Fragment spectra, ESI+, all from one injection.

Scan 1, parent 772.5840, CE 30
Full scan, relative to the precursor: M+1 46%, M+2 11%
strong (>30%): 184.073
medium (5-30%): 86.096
C43H83NO8P+; most likely C43H82NO8P as [M+H]+. No structure assigned. Class: Glycerophospholipids. Confidence 0.99. Eluted at 1185 s.
Fragment ions: 86.096 = C5H12N+; 184.073 = C5H15NO4P+

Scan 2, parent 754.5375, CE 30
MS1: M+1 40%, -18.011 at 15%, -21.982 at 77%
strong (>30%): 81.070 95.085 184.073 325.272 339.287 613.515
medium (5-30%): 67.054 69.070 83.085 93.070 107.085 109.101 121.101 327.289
Composition C42H77NO8P+; not identified further. Class: Glycerophospholipids. Confidence 1.00. Eluted at 1184 s.
Fragment ions: 67.054 = C5H7+; 69.070 = C5H9+; 81.070 = C6H9+; 83.085 = C6H11+; 93.070 = C7H9+; 95.085 = C7H11+; 107.085 = C8H11+; 109.101 = C8H13+; 121.101 = C9H13+; 184.073 = C5H15NO4P+; 325.272 = C20H37O3+; 327.289 = C20H39O3+; 613.515 = C40H69O4+

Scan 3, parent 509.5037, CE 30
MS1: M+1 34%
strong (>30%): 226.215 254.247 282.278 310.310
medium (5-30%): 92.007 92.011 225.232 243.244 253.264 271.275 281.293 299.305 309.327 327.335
C32H65N2O2+; most likely C32H64N2O2 as [M+H]+. No structure assigned. Class: Fatty Acyls. Confidence 0.93. Eluted at 1183 s.
Fragment ions: 225.232 = C14H29N2+; 226.215 = C14H28NO+; 254.247 = C16H32NO+; 271.275 = C16H35N2O+; 282.278 = C18H36NO+; 299.305 = C18H39N2O+; 310.310 = C20H40NO+; 327.335 = C20H43N2O+
Chance of each structure for C32H64N2O2 [M+H]+: N-[2-(tetradecanoylamino)ethyl]hexadecanamide, CCCCCCCCCCCCCCCC(=O)NCCNC(=O)CCCCCCCCCCCCC (50%); something else (50%)

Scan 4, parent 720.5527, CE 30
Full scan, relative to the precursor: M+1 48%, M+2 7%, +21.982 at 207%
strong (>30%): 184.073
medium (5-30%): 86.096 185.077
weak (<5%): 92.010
Level 3: PC 31:0 | C39H78NO8P | [M+H]+. Eluted at 1183 s.
Fragment ions: 86.096 = C5H12N+; 184.073 = C5H15NO4P+

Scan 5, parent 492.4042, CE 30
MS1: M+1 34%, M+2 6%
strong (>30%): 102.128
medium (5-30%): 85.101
Best ion formula, uncertain: C30H54NO4+. Confidence 0.81. Eluted at 1184 s.
Fragment ions: 85.101 = C6H13+

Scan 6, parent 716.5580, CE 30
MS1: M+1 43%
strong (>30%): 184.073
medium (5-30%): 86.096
ether phosphatidylcholine; PC O-32:2; C40H78NO7P; [M+H]+. Eluted at 1185 s.
Fragment ions: 86.096 = C5H12N+; 184.073 = C5H15NO4P+

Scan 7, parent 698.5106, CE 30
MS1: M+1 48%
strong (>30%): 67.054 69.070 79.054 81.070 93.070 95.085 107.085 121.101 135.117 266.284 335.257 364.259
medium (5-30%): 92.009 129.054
Composition C39H73NO7P+; not identified further. Class: Glycerophospholipids. Confidence 0.99. Eluted at 1183 s.
Fragment ions: 67.054 = C5H7+; 69.070 = C5H9+; 79.054 = C6H7+; 81.070 = C6H9+; 93.070 = C7H9+; 95.085 = C7H11+; 107.085 = C8H11+; 121.101 = C9H13+; 129.054 = C6H9O3+; 135.117 = C10H15+; 266.284 = C18H36N+; 335.257 = C21H35O3+; 364.259 = C22H36O4+•

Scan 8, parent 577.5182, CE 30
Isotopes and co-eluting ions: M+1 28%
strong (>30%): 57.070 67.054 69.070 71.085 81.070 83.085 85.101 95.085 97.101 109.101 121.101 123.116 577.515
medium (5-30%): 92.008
Composition C37H69O4+; not identified further. Class: Glycerolipids. Confidence 1.00. Eluted at 1182 s.
Fragment ions: 57.070 = C4H9+; 67.054 = C5H7+; 69.070 = C5H9+; 71.085 = C5H11+; 81.070 = C6H9+; 83.085 = C6H11+; 85.101 = C6H13+; 95.085 = C7H11+; 97.101 = C7H13+; 109.101 = C8H13+; 121.101 = C9H13+; 123.116 = C9H15+; 577.515 = precursor

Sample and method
Sample origin: Mus musculus
Acquired on: Thermo Q Exactive Orbitrap
Preparation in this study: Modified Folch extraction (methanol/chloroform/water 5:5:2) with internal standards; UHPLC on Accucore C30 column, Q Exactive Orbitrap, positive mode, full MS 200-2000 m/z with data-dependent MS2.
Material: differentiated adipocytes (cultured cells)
Strain: 3T3-L1
Dose: 100 uM
Treatment: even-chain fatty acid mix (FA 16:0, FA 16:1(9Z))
Time: 96 h
Genotype: wild type
Dataset: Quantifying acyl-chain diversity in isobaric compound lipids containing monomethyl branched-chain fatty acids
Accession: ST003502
